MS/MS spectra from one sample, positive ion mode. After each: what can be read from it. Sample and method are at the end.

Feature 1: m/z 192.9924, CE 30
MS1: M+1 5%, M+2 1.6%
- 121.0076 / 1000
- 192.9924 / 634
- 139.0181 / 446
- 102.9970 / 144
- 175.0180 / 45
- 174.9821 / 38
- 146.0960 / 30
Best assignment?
No confident match or formula. tR 1.4 min.

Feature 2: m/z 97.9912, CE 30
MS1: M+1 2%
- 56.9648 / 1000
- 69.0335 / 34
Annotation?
Unassigned. tR 1.4 min.

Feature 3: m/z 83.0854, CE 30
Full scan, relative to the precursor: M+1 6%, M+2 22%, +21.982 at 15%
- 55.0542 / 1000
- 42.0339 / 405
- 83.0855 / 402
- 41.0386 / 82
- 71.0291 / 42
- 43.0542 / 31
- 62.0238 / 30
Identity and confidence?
Composition C6H11+; not identified further. tR 1.5 min.
Annotated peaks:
  m/z 83.0855 precursor
  m/z 55.0542 C4H7+
  m/z 41.0386 C3H5+

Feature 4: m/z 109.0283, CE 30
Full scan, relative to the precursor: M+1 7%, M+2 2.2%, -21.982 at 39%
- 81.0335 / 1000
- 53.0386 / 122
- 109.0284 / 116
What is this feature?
Composition C6H5O2+; not identified further. tR 1.5 min.
Annotated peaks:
  m/z 109.0284 precursor
  m/z 81.0335 C5H5O+
  m/z 53.0386 C4H5+

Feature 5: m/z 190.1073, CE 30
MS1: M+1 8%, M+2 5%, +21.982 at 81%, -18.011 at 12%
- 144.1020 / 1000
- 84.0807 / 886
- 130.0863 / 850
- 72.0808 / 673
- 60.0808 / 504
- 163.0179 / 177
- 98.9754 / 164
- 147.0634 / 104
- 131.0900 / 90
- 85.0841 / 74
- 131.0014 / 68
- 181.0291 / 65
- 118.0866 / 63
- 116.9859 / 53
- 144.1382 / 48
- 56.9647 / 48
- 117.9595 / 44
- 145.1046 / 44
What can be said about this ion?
Composition C8H16NO4+; not identified further. Likely class: Carboxylic acids and derivatives. tR 1.7 min.
Annotated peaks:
  m/z 144.1020 C7H14NO2+
  m/z 130.0863 C6H12NO2+
  m/z 118.0866 C5H12NO2+
  m/z 84.0807 C5H10N+
  m/z 72.0808 C4H10N+
  m/z 60.0808 C3H10N+

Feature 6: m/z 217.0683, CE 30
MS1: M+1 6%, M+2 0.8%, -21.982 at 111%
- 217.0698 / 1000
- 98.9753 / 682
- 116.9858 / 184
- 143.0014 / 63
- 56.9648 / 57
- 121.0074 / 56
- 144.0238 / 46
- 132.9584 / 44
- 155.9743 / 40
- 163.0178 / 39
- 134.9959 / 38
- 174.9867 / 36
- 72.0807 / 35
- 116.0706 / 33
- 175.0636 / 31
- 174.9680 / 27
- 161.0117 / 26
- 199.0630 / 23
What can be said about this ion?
Unknown. tR 1.8 min.

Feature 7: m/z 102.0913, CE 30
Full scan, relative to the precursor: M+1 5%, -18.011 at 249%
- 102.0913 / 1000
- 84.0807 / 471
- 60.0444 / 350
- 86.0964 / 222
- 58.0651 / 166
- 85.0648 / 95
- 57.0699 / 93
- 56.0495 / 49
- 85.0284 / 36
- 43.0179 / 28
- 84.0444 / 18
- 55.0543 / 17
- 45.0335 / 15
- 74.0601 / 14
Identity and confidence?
Composition C5H12NO+; not identified further. tR 1.9 min.
Annotated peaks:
  m/z 102.0913 precursor
  m/z 85.0648 C5H9O+
  m/z 84.0807 C5H10N+
  m/z 60.0444 C2H6NO+
  m/z 58.0651 C3H8N+
  m/z 57.0699 C4H9+
  m/z 56.0495 C3H6N+
  m/z 43.0179 C2H3O+

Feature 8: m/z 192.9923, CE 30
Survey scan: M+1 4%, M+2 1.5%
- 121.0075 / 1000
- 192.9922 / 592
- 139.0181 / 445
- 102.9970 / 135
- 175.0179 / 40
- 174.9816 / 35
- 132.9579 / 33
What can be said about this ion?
Unassigned. tR 2.0 min.

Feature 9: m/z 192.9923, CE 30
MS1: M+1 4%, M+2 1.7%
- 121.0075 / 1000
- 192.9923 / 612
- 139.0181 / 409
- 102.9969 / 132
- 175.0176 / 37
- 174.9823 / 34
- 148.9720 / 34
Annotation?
Unassigned. tR 2.1 min.

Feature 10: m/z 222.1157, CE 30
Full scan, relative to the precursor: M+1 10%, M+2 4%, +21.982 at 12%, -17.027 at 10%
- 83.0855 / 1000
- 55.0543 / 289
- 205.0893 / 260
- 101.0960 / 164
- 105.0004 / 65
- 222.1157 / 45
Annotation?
Composition C9H20NO3S+; not identified further. tR 2.2 min.
Annotated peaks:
  m/z 222.1157 precursor
  m/z 205.0893 C9H17O3S+
  m/z 105.0004 C3H5O2S+
  m/z 101.0960 C6H13O+
  m/z 83.0855 C6H11+
  m/z 55.0543 C4H7+

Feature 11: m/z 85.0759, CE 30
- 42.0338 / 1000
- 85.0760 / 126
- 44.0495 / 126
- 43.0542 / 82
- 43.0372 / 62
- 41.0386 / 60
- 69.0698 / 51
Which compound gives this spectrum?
Ion C4H9N2+, likely [M+H]+ of C4H8N2; structure open. tR 2.2 min.
Annotated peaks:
  m/z 85.0760 precursor
  m/z 44.0495 C2H6N+
  m/z 43.0542 C3H7+
  m/z 42.0338 C2H4N+
  m/z 41.0386 C3H5+

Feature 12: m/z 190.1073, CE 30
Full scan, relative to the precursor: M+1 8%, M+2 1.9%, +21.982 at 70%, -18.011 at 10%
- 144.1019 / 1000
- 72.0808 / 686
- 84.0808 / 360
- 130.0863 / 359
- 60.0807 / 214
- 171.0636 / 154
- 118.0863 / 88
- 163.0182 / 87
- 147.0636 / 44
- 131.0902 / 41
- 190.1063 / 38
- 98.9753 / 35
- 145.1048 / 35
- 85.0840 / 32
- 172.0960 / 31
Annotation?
Composition C8H16NO4+; not identified further. Likely class: Carboxylic acids and derivatives. tR 2.2 min.
Annotated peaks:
  m/z 190.1063 precursor
  m/z 144.1019 C7H14NO2+
  m/z 130.0863 C6H12NO2+
  m/z 118.0863 C5H12NO2+
  m/z 84.0808 C5H10N+
  m/z 72.0808 C4H10N+
  m/z 60.0807 C3H10N+

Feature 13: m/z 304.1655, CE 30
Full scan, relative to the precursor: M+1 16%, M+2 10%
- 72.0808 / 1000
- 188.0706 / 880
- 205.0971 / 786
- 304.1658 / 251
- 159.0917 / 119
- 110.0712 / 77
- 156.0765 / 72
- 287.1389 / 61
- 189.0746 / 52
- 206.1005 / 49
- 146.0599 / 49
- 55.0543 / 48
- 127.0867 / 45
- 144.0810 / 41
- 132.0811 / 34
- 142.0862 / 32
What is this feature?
Val-trp, C16H21N3O3, [M+H]+, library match (level 2). SMILES CC(C)C(N)C(=O)NC(Cc1c[nH]c2ccccc12)C(=O)O. Compound class: Organic acids and derivatives / Carboxylic acids and derivatives. tR 2.2 min.
Annotated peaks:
  m/z 304.1658 precursor
  m/z 287.1389 C16H19N2O3+
  m/z 205.0971 C11H13N2O2+ from *NC(Cc1c[nH]c2ccccc12)C(=O)O
  m/z 188.0706 C11H10NO2+ from *C(Cc1c[nH]c2ccccc12)C(=O)O
  m/z 159.0917 C10H11N2+ tryptophan immonium
  m/z 156.0765 C6H10N3O2+
  m/z 146.0599 C9H8NO+
  m/z 144.0810 C10H10N+
  m/z 132.0811 C9H10N+ from *Cc1c[nH]c2ccccc12
  m/z 127.0867 C6H11N2O+
  m/z 110.0712 C5H8N3+
  m/z 72.0808 C4H10N+ valine immonium
  m/z 55.0543 C4H7+

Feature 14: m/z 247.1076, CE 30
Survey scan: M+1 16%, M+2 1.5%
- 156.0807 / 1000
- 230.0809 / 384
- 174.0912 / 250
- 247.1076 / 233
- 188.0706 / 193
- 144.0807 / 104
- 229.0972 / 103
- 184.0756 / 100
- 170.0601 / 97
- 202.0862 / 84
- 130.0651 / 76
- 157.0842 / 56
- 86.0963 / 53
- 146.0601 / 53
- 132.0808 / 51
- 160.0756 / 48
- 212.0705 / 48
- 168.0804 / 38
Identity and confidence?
Ion C13H15N2O3+, likely [M+H]+ of C13H14N2O3; structure open. tR 2.3 min.
Candidates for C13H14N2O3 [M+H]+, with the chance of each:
  O=C(O)C1Cc2c([nH]c3ccccc23)C(CO)N1: 0.43
  2-amino-5-(1H-indol-3-yl)-4-oxopentanoic acid, NC(CC(=O)Cc1c[nH]c2ccccc12)C(=O)O: 0.04
  something else: 0.53
Annotated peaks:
  m/z 247.1076 precursor
  m/z 230.0809 C13H12NO3+
  m/z 229.0972 C13H13N2O2+
  m/z 212.0705 C13H10NO2+
  m/z 202.0862 C12H12NO2+
  m/z 188.0706 C11H10NO2+
  m/z 184.0756 C12H10NO+
  m/z 174.0912 C11H12NO+
  m/z 170.0601 C11H8NO+
  m/z 160.0756 C10H10NO+
  m/z 156.0807 C11H10N+
  m/z 146.0601 C9H8NO+
  m/z 144.0807 C10H10N+
  m/z 132.0808 C9H10N+
  m/z 130.0651 C9H8N+

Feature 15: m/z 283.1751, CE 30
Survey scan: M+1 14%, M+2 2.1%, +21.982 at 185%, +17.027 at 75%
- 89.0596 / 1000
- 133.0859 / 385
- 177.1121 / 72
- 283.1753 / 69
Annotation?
[M+H]+ of Hexaethylene glycol (C12H26O7); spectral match. C(COCCOCCOCCOCCO)OCCO A positional isomer or stereoisomer could give the same spectrum. (Organic oxygen compounds > Organooxygen compounds). tR 2.3 min.
Annotated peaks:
  m/z 283.1753 precursor
  m/z 177.1121 C8H17O4+ from *CCOCCOCCOCCO
  m/z 133.0859 C6H13O3+ from *CCOCCOCCO
  m/z 89.0596 C4H9O2+ from *CCOCCO

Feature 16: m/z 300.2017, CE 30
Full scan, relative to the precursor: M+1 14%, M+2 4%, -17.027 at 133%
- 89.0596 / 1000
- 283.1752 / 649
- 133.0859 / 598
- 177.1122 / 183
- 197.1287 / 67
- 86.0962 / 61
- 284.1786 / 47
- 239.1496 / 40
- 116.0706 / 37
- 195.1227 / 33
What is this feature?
[M+NH4]+ of C12H26O7: Hexaethylene glycol, OCCOCCOCCOCCOCCOCCO. Likely class: Organooxygen compounds. tR 2.3 min.
Candidates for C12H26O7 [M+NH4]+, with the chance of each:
  Hexaethylene glycol, OCCOCCOCCOCCOCCOCCO: 0.93
  something else: 0.07
Annotated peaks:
  m/z 283.1752 C12H27O7+
  m/z 133.0859 C6H13O3+ from *CCOCCOCCO
  m/z 89.0596 C4H9O2+ from *CCOCCO

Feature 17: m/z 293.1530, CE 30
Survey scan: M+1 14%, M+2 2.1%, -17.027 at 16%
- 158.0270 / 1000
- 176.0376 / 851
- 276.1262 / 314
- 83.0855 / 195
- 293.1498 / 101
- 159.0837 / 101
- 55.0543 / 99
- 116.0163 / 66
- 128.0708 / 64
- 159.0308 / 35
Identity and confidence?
Ion C12H25N2O4S+, likely [M+NH4]+ of C12H21NO4S; structure open. tR 2.3 min.
Annotated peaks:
  m/z 293.1498 precursor
  m/z 276.1262 C12H22NO4S+
  m/z 176.0376 C6H10NO3S+
  m/z 159.0837 C8H15OS+
  m/z 158.0270 C6H8NO2S+
  m/z 128.0708 C6H10NO2+
  m/z 116.0163 C4H6NOS+
  m/z 83.0855 C6H11+
  m/z 55.0543 C4H7+

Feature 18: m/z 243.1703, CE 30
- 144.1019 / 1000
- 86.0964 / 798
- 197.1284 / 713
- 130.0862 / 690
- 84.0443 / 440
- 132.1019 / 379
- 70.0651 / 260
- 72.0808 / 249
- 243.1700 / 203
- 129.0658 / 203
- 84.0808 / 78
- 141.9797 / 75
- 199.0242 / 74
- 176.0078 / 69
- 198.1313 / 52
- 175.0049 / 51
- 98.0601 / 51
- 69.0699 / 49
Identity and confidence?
Composition C12H23N2O3+; not identified further. Likely class: Carboxylic acids and derivatives. tR 2.3 min.
Annotated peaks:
  m/z 243.1700 precursor
  m/z 197.1284 C10H17N2O2+
  m/z 144.1019 C7H14NO2+
  m/z 132.1019 C6H14NO2+
  m/z 130.0862 C6H12NO2+
  m/z 129.0658 C5H9N2O2+
  m/z 98.0601 C5H8NO+
  m/z 86.0964 C5H12N+
  m/z 84.0808 C5H10N+
  m/z 84.0443 C4H6NO+
  m/z 72.0808 C4H10N+
  m/z 70.0651 C4H8N+
  m/z 69.0699 C5H9+

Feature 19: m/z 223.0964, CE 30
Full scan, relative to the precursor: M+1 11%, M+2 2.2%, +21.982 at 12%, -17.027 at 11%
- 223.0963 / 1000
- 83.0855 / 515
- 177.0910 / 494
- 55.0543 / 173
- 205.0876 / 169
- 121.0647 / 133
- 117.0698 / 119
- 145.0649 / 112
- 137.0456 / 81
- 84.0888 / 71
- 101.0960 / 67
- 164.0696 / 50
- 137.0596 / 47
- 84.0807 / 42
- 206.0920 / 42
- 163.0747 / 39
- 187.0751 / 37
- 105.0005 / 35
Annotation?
Ion C12H15O4+, likely [M+H]+ of C12H14O4; structure open. tR 2.4 min.
Annotated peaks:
  m/z 223.0963 precursor
  m/z 187.0751 C12H11O2+
  m/z 177.0910 C11H13O2+
  m/z 163.0747 C10H11O2+
  m/z 145.0649 C10H9O+
  m/z 137.0596 C8H9O2+
  m/z 121.0647 C8H9O+
  m/z 117.0698 C9H9+
  m/z 83.0855 C6H11+
  m/z 55.0543 C4H7+

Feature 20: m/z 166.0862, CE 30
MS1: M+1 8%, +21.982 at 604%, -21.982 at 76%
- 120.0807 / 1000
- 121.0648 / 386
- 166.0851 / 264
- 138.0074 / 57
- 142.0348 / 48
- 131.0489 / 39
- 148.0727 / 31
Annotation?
Composition C9H12NO2+; not identified further. tR 2.4 min.
Annotated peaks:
  m/z 166.0851 precursor
  m/z 121.0648 C8H9O+
  m/z 120.0807 C8H10N+

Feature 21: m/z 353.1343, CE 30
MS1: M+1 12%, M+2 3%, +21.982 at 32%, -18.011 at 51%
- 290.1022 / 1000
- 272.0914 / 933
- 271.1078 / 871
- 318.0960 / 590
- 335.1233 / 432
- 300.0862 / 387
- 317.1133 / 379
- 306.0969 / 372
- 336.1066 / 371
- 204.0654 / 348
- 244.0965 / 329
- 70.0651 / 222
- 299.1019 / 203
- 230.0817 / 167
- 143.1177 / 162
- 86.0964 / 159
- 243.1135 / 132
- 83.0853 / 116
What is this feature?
Tentative composition C16H21N2O7+. tR 2.4 min.
Annotated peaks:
  m/z 335.1233 C16H19N2O6+
  m/z 317.1133 C16H17N2O5+
  m/z 306.0969 C15H16NO6+
  m/z 300.0862 C16H14NO5+
  m/z 299.1019 C16H15N2O4+
  m/z 290.1022 C15H16NO5+
  m/z 272.0914 C15H14NO4+
  m/z 271.1078 C15H15N2O3+
  m/z 244.0965 C14H14NO3+
  m/z 243.1135 C14H15N2O2+
  m/z 230.0817 C13H12NO3+
  m/z 204.0654 C11H10NO3+
  m/z 143.1177 C7H15N2O+
  m/z 86.0964 C5H12N+
  m/z 83.0853 C6H11+
  m/z 70.0651 C4H8N+

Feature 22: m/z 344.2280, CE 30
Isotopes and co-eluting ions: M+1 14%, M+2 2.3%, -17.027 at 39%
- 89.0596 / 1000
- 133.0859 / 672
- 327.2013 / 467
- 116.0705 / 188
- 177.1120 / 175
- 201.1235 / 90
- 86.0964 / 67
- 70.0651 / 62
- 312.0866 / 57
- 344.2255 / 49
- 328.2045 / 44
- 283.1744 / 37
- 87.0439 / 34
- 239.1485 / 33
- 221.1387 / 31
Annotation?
[M+NH4]+ of C14H30O8: heptaethylene glycol, OCCOCCOCCOCCOCCOCCOCCO. Likely class: Organooxygen compounds. tR 2.4 min.
Candidates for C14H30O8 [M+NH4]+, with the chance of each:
  heptaethylene glycol, OCCOCCOCCOCCOCCOCCOCCO: 0.94
  something else: 0.06
Annotated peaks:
  m/z 344.2255 precursor
  m/z 327.2013 C14H31O8+
  m/z 177.1120 C8H17O4+ from *CCOCCOCCOCCO
  m/z 133.0859 C6H13O3+ from *CCOCCOCCO
  m/z 89.0596 C4H9O2+ from *CCOCCO

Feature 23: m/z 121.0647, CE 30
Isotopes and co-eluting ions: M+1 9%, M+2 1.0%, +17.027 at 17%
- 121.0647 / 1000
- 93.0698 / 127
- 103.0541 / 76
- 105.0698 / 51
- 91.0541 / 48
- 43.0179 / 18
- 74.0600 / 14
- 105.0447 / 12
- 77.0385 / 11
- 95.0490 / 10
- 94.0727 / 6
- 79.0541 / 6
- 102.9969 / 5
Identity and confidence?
Composition C8H9O+; not identified further. tR 2.4 min.
Annotated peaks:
  m/z 121.0647 precursor
  m/z 103.0541 C8H7+
  m/z 95.0490 C6H7O+
  m/z 93.0698 C7H9+
  m/z 91.0541 C7H7+
  m/z 79.0541 C6H7+
  m/z 77.0385 C6H5+
  m/z 43.0179 C2H3O+

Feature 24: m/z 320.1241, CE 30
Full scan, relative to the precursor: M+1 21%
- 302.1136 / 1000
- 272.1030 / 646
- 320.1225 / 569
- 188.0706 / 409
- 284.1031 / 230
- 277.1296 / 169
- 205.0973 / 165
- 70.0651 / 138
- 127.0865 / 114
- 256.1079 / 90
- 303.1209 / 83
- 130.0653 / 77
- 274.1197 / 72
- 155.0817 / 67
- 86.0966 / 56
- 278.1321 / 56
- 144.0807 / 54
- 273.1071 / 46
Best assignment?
Ion C15H18N3O5+, likely [M+H]+ of C15H17N3O5; structure open. tR 2.4 min.
Annotated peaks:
  m/z 320.1225 precursor
  m/z 302.1136 C15H16N3O4+
  m/z 284.1031 C15H14N3O3+
  m/z 272.1030 C14H14N3O3+
  m/z 256.1079 C14H14N3O2+
  m/z 205.0973 C11H13N2O2+
  m/z 188.0706 C11H10NO2+
  m/z 155.0817 C7H11N2O2+
  m/z 144.0807 C10H10N+
  m/z 130.0653 C9H8N+
  m/z 127.0865 C6H11N2O+
  m/z 86.0966 C5H12N+
  m/z 70.0651 C4H8N+

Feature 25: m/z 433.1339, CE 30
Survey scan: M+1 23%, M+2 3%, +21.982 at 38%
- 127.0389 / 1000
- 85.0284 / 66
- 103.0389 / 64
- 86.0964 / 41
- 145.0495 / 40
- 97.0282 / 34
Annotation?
Ion C18H25O12+, likely [M+H]+ of C18H24O12; structure open. Likely class: Saccharolipids. tR 2.5 min.
Candidates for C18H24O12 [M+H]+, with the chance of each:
  Licoagroside B, Cc1occc(=O)c1OC1OC(COC(=O)CC(C)(O)CC(=O)O)C(O)C(O)C1O: 0.30
  something else: 0.70
Annotated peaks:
  m/z 127.0389 C6H7O3+
  m/z 103.0389 C4H7O3+
  m/z 85.0284 C4H5O2+

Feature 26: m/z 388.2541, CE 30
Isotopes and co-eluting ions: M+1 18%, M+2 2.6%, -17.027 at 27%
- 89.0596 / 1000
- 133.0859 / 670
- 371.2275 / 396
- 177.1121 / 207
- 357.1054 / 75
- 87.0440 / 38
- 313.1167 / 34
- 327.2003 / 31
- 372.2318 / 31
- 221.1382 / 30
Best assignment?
[M+NH4]+ of C16H34O9: Octaethylene glycol, OCCOCCOCCOCCOCCOCCOCCOCCO. Likely class: Organooxygen compounds. tR 2.5 min.
Candidates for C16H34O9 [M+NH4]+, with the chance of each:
  Octaethylene glycol, OCCOCCOCCOCCOCCOCCOCCOCCO: 0.91
  something else: 0.09
Annotated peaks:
  m/z 371.2275 C16H35O9+
  m/z 177.1121 C8H17O4+ from *CCOCCOCCOCCO
  m/z 133.0859 C6H13O3+ from *CCOCCOCCO
  m/z 89.0596 C4H9O2+ from *CCOCCO

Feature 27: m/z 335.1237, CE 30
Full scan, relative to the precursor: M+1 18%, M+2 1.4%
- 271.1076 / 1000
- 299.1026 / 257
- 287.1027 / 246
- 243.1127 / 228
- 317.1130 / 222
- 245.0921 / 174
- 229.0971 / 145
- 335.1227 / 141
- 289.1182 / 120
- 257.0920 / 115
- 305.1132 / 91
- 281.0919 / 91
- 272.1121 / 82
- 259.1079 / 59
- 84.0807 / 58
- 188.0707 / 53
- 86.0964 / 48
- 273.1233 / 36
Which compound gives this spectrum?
Composition C16H19N2O6+; not identified further. tR 2.5 min.
Annotated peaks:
  m/z 335.1227 precursor
  m/z 317.1130 C16H17N2O5+
  m/z 305.1132 C15H17N2O5+
  m/z 299.1026 C16H15N2O4+
  m/z 289.1182 C15H17N2O4+
  m/z 287.1027 C15H15N2O4+
  m/z 281.0919 C16H13N2O3+
  m/z 271.1076 C15H15N2O3+
  m/z 259.1079 C14H15N2O3+
  m/z 257.0920 C14H13N2O3+
  m/z 245.0921 C13H13N2O3+
  m/z 243.1127 C14H15N2O2+
  m/z 229.0971 C13H13N2O2+
  m/z 188.0707 C11H10NO2+
  m/z 86.0964 C5H12N+
  m/z 84.0807 C5H10N+

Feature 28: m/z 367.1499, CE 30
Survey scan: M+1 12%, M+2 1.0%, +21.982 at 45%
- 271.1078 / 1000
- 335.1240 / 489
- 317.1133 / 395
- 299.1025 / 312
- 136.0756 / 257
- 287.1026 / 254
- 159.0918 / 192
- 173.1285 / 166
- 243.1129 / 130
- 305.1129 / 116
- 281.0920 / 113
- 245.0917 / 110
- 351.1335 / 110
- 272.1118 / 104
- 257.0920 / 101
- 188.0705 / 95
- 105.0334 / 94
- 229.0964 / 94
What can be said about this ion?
Ion C17H23N2O7+, likely [M+H]+ of C17H22N2O7; structure open. tR 2.5 min.
Annotated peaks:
  m/z 335.1240 C16H19N2O6+
  m/z 317.1133 C16H17N2O5+
  m/z 305.1129 C15H17N2O5+
  m/z 299.1025 C16H15N2O4+
  m/z 287.1026 C15H15N2O4+
  m/z 281.0920 C16H13N2O3+
  m/z 271.1078 C15H15N2O3+
  m/z 257.0920 C14H13N2O3+
  m/z 245.0917 C13H13N2O3+
  m/z 243.1129 C14H15N2O2+
  m/z 229.0964 C13H13N2O2+
  m/z 188.0705 C11H10NO2+
  m/z 173.1285 C8H17N2O2+
  m/z 159.0918 C10H11N2+
  m/z 136.0756 C8H10NO+
  m/z 105.0334 C7H5O+

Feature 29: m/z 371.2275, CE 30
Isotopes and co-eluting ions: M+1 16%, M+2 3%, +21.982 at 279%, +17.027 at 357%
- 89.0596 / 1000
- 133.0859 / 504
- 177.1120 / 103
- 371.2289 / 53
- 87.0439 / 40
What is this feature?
Composition C16H35O9+; not identified further. Likely class: Organooxygen compounds. tR 2.5 min.
Annotated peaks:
  m/z 371.2289 precursor
  m/z 177.1120 C8H17O4+
  m/z 133.0859 C6H13O3+
  m/z 89.0596 C4H9O2+

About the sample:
Species: Medicago sativa (alfalfa silage)
Acquired on: Thermo Orbitrap Exploris 120
Run details: material: alfalfa silage; treatment: no inoculation (water spray control); method: positive mode; factor: No inoculation; chromatography: Reversed phase; Phenomenex Kinetex HILIC (50 x 2.1 mm, 2.6 μm); sample source: CK Silage
Project: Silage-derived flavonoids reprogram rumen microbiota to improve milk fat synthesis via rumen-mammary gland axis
